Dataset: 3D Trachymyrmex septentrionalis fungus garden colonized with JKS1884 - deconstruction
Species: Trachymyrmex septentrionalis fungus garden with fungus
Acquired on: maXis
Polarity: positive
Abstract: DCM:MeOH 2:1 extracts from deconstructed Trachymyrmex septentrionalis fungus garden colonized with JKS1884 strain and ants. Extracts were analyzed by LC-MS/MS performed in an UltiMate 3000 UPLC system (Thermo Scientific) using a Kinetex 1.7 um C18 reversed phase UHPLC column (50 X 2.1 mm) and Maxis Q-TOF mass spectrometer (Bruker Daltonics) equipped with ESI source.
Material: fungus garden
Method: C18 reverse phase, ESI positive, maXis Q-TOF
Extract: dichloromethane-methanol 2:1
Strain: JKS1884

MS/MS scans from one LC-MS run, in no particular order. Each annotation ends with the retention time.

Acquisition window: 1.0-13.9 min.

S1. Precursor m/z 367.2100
BIG PEAKS: 161.0964 [C11H13O+], 187.1080, 189.1288 [C13H17O+], 201.1262, 239.1793 [C18H23+], 257.1897 [C18H25O+], 267.1738 [C19H23O+], 285.1842 [C19H25O2+], 303.1959 [C19H27O3+]. MID-SIZE PEAKS: 145.1023 [C11H13+], 147.1182, 149.0971 [C10H13O+], 159.1177 [C12H15+], 173.1325 [C13H17+], 175.1139, 185.1334 [C14H17+], 197.1329 [C15H17+], 215.1792 [C16H23+], 229.1953 [C17H25+], 233.1186 [C14H17O3+], 240.1855, 249.1634 [C19H21+].
-> C20H31O6+; most likely C20H30O6 as [M+H]+. No structure assigned. It comes off at 3.9 min.

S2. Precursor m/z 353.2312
BIG PEAKS: 95.0871, 105.0710 [C8H9+], 107.0874, 121.1016 [C9H13+], 133.1014 [C10H13+], 135.1177 [C10H15+], 145.1007 [C11H13+], 147.1174 [C11H15+], 149.1336 [C11H17+], 159.1181 [C12H15+], 161.1341, 173.1333 [C13H17+], 243.2110 [C18H27+], 253.1943 [C19H25+], 261.2212 [C18H29O+], 271.2063 [C19H27O+], 289.2140. MID-SIZE PEAKS: 139.1112 [C9H15O+], 174.1370, 187.1471, 193.1236 [C12H17O2+], 307.2283 [C19H31O3+].
-> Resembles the [M+H]+ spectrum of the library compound (C=CC1(C)CC(O)C2(CCC3C(C)(C(=O)O)CCCC3(C)C2=O)C1, m/z 335.2217); the precursor differs by +H2O. (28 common, 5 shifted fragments) That gives C20H33O5+. Probably water added: a hydrated form, or a less dehydrated ion of the same compound; the site is not known. The formula is firmer than the structure. It comes off at 4.1 min.

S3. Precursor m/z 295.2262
BIG PEAKS: 107.0847, 151.1118 [C10H15O+], 163.1105, 277.2164 [C18H29O2+]. MID-SIZE PEAKS: 95.0518, 95.0863 [C7H11+], 97.1028, 105.0710 [C8H9+], 119.0859 [C9H11+], 121.1016 [C9H13+], 125.0941, 137.0967 [C9H13O+], 141.1277 [C9H17O+], 145.1005 [C11H13+], 147.1167 [C11H15+], 149.0957 [C10H13O+], 160.1216, 161.1291, 165.1298, 185.1317, 233.1536 [C15H21O2+], 278.2199.
-> The ion is C18H31O3+. It comes off at 5.1 min.

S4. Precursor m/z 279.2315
BIG PEAKS: 95.0861 [C7H11+], 109.1021 [C8H13+], 123.1165 [C9H15+], 145.1028. MID-SIZE PEAKS: 107.0879, 110.1111, 119.0859 [C9H11+], 121.1019 [C9H13+], 131.0865 [C10H11+], 133.0983, 135.1152, 137.1394, 147.1153, 149.1336 [C11H17+], 161.1390, 173.1318, 191.1418, 195.1424, 219.0643, 233.2221, 237.1824, 279.2281.
-> The ion is C18H31O2+. It comes off at 7.0 min.

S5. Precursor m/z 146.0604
BIG PEAKS: 146.0609 [C9H8NO+ precursor]. MID-SIZE PEAKS: 104.0487 [C7H6N+], 117.0577 [C8H7N+•], 118.0628. SMALL PEAKS: 131.0661.
-> The ion is C9H8NO+. It comes off at 1.1 min.

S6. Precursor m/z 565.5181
BIG PEAKS: 135.1175 [C10H15+], 149.1310, 163.1493 [C12H19+], 247.2422 [C18H31+], 265.2520 [C18H33O+], 287.1272. MID-SIZE PEAKS: 95.0870, 107.0876, 121.1062, 125.0965 [C8H13O+], 139.1124 [C9H15O+], 153.1315, 167.1454, 177.1666, 181.1596 [C12H21O+], 191.1800 [C14H23+], 248.2514, 266.2502, 282.2802, 284.3268, 300.2892, 312.3231.
-> The ion is C36H69O4+. Class: Fatty Acyls. It comes off at 7.8 min.

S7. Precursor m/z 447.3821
BIG PEAKS: 145.1011 [C11H13+], 147.1168 [C11H15+], 157.1017 [C12H13+], 159.1176 [C12H15+], 173.1333 [C13H17+], 175.1113 [C12H15O+], 253.1970, 393.3510 [C29H45+], 394.3531, 411.3619 [C29H47O+]. MID-SIZE PEAKS: 117.0709 [C9H9+], 135.1187, 143.0862 [C11H11+], 149.1332 [C11H17+], 163.1133, 171.1178 [C13H15+], 185.1327 [C14H17+], 187.1491 [C14H19+], 197.1302, 199.1478 [C15H19+], 213.1627, 225.1640 [C17H21+].
-> C29H51O3+; most likely C29H50O3 as [M+H]+. No structure assigned. Class: Steroids and steroid derivatives. It comes off at 8.7 min.

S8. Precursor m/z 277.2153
BIG PEAKS: 95.0853 [C7H11+], 105.0714, 107.0865 [C8H11+], 119.0857 [C9H11+], 121.1028, 131.0849 [C10H11+], 133.1011 [C10H13+], 135.1180 [C10H15+], 147.1166 [C11H15+], 161.1342. MID-SIZE PEAKS: 107.0497 [C7H7O+], 109.1015 [C8H13+], 117.0714, 128.0630 [C10H8+•], 145.1028, 149.0948, 149.1308, 157.1016, 171.1150, 175.1503, 185.1333, 277.2146 [C18H29O2+ precursor].
-> The ion is C18H29O2+. It comes off at 5.3 min.

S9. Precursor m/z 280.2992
BIG PEAKS: 280.2991 [C19H38N+ precursor]. MID-SIZE PEAKS: 95.0873, 112.1133 [C7H14N+], 156.1740 [C10H22N+]. SMALL PEAKS: 96.0913, 97.1035, 109.1033, 123.1180 [C9H15+], 126.1294, 157.1790, 170.1911 [C11H24N+], 184.2027, 198.2234.
-> The ion is C19H38N+. It comes off at 5.7 min.

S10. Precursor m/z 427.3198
BIG PEAKS: 95.0870, 105.0710 [C8H9+], 107.0864 [C8H11+], 119.0862 [C9H11+], 131.0870, 133.1023 [C10H13+], 135.1158, 143.0853 [C11H11+], 145.1005 [C11H13+], 147.0798 [C10H11O+], 157.1039, 159.1177 [C12H15+], 161.0962 [C11H13O+], 173.0954, 183.1193, 185.0977, 185.1328 [C14H17+], 187.1099, 197.1305, 223.1477 [C17H19+], 285.2202, 409.3105 [C28H41O2+].
-> The ion is C28H43O3+. It comes off at 6.5 min.

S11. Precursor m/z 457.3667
BIG PEAKS: 135.1165 [C10H15+], 149.1336 [C11H17+], 163.1481 [C12H19+], 177.1619, 189.1639 [C14H21+], 191.1808 [C14H23+], 203.1798 [C15H23+], 231.2083, 297.2579 [C22H33+], 411.3596, 412.3681. MID-SIZE PEAKS: 107.0856 [C8H11+], 109.1036, 119.0858 [C9H11+], 121.1015 [C9H13+], 123.1193, 147.1188, 161.1340, 173.1322 [C13H17+], 205.1943, 217.1962 [C16H25+], 229.1949 [C17H25+].
-> C30H49O3+; most likely C30H48O3 as [M+H]+. No structure assigned. Class: Prenol lipids. It comes off at 7.2 min.
Ranked candidates for C30H48O3 [M+H]+: Oleanolic acid, CC1(C)CCC2(C(=O)O)CCC3(C)C(=CCC4C5(C)CCC(O)C(C)(C)C5CCC43C)C2C1, p=30%; Ursolic acid, CC1CCC2(C(=O)O)CCC3(C)C(=CCC4C5(C)CCC(O)C(C)(C)C5CCC43C)C2C1C, p=15%; CC(C)=C1CCC2(C(=O)O)CCC3(C)C(CCC4C5(C)CCC(O)C(C)(C)C5CCC43C)C12, p=8%; 28-oxoallobetulin, CC1(C)CCC23CCC4(C)C(CCC5C6(C)CCC(O)C(C)(C)C6CCC54C)C2C1OC3=O, p=4%; Maprounic acid, CC1(C)CCC2(C(=O)O)CC=C3C(C)(CCC4C3(C)CCC3C(C)(C)C(O)CCC43C)C2C1, p=3%; something else, p=40%

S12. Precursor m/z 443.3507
BIG PEAKS: 107.0852 [C8H11+], 109.1021 [C8H13+], 133.1029, 135.1174 [C10H15+], 145.1001, 147.1165 [C11H15+], 149.1324 [C11H17+], 161.1331 [C12H17+], 173.0955 [C12H13O+], 175.1110, 191.1083, 199.1509, 269.1880, 285.1822, 287.2014 [C19H27O2+], 381.3144 [C27H41O+], 399.3260 [C27H43O2+], 425.3405 [C29H45O2+], 443.3499 [C29H47O3+ precursor]. MID-SIZE PEAKS: 123.1180 [C9H15+], 131.0874, 400.3303.
-> The ion is C29H47O3+. Class: Steroids and steroid derivatives. It comes off at 5.7 min.

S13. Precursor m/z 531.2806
BIG PEAKS: 178.0864 [C10H12NO2+], 213.1232 [C10H17N2O3+]. MID-SIZE PEAKS: 116.0726, 179.0904, 214.1256, 291.1700 [C16H23N2O3+]. SMALL PEAKS: 215.1297.
-> C27H39N4O7+; most likely C27H38N4O7 as [M+H]+. No structure assigned. Class: Polypeptides. It comes off at 3.1 min.

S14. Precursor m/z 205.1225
BIG PEAKS: 107.0492 [C7H7O+]. MID-SIZE PEAKS: 95.0472, 105.0727, 108.0561, 116.0663, 121.0649 [C8H9O+], 124.0543, 133.0636, 134.0719, 135.0787, 136.0842, 141.0747, 144.0562, 146.0732, 147.0441 [C9H7O2+], 147.0854, 148.0526 [C9H8O2+•], 149.0981, 160.0913, 178.1003, 186.0988, 203.0590.
-> The ion is C13H17O2+. It comes off at 5.0 min.

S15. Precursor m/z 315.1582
BIG PEAKS: 187.0751 [C12H11O2+]. MID-SIZE PEAKS: 157.0650 [C11H9O+], 171.0815 [C12H11O+], 188.0789, 199.0759 [C13H11O2+], 213.0919 [C14H13O2+], 315.1585 [C19H23O4+ precursor]. SMALL PEAKS: 145.0631, 159.0815 [C11H11O+], 227.1434 [C16H19O+], 251.1449 [C18H19O+], 269.1550 [C18H21O2+].
-> The ion is C19H23O4+. Class: Prenol lipids. It comes off at 4.7 min.

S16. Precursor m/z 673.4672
BIG PEAKS: 273.2224 [C19H29O+], 291.2322 [C19H31O2+], 301.2156 [C20H29O2+], 319.2258 [C20H31O3+]. MID-SIZE PEAKS: 135.1174 [C10H15+], 149.1339, 209.1529 [C13H21O2+], 221.1522, 245.2264 [C18H29+], 274.2250, 283.2065 [C20H27O+], 292.2347, 302.2201, 303.2213, 320.2292, 335.2193, 337.2356, 363.2137. SMALL PEAKS: 109.1045, 139.1125 [C9H15O+], 157.1225 [C9H17O2+], 195.1383 [C12H19O2+].
-> The ion is C40H65O8+. It comes off at 5.5 min.
Ranked candidates for C20H32O4 [2M+H]+: Dihydroagathic acid, C=C1CCC2C(C)(C(=O)O)CCCC2(C)C1CCC(C)CC(=O)O, p=30%; something else, p=70%

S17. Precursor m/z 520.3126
BIG PEAKS: 213.1235 [C10H17N2O3+], 310.1751 [C15H24N3O4+], 311.1806, 407.2297 [C20H31N4O5+]. MID-SIZE PEAKS: 126.0583, 161.0956 [C11H13O+], 167.1138 [C4H15N4O3+], 183.1512, 184.0993, 195.1111, 196.1181 [C7H18NO5+], 211.1419, 214.1214, 225.0305, 239.1426 [C17H19O+], 251.1243 [C9H19N2O6+], 253.1449, 293.1687, 308.1984 [C16H26N3O3+], 408.2296 [C24H30N3O3+], 474.1982, 520.3049.
-> C26H42N5O6+; most likely C26H41N5O6 as [M+H]+. No structure assigned. Class: Polypeptides. It comes off at 2.7 min.
Ranked candidates for C26H41N5O6 [M+H]+: CCC(C)C(N)C(=O)N1CCCC1C(=O)N1CCCC1C(=O)N1CCCC1C(=O)N1CCCC1C(=O)O (in silico), p=12%; CC(C)CC(N)C(=O)N1CCCC1C(=O)N1CCCC1C(=O)N1CCCC1C(=O)N1CCCC1C(=O)O (in silico), p=8%; something else, p=80%
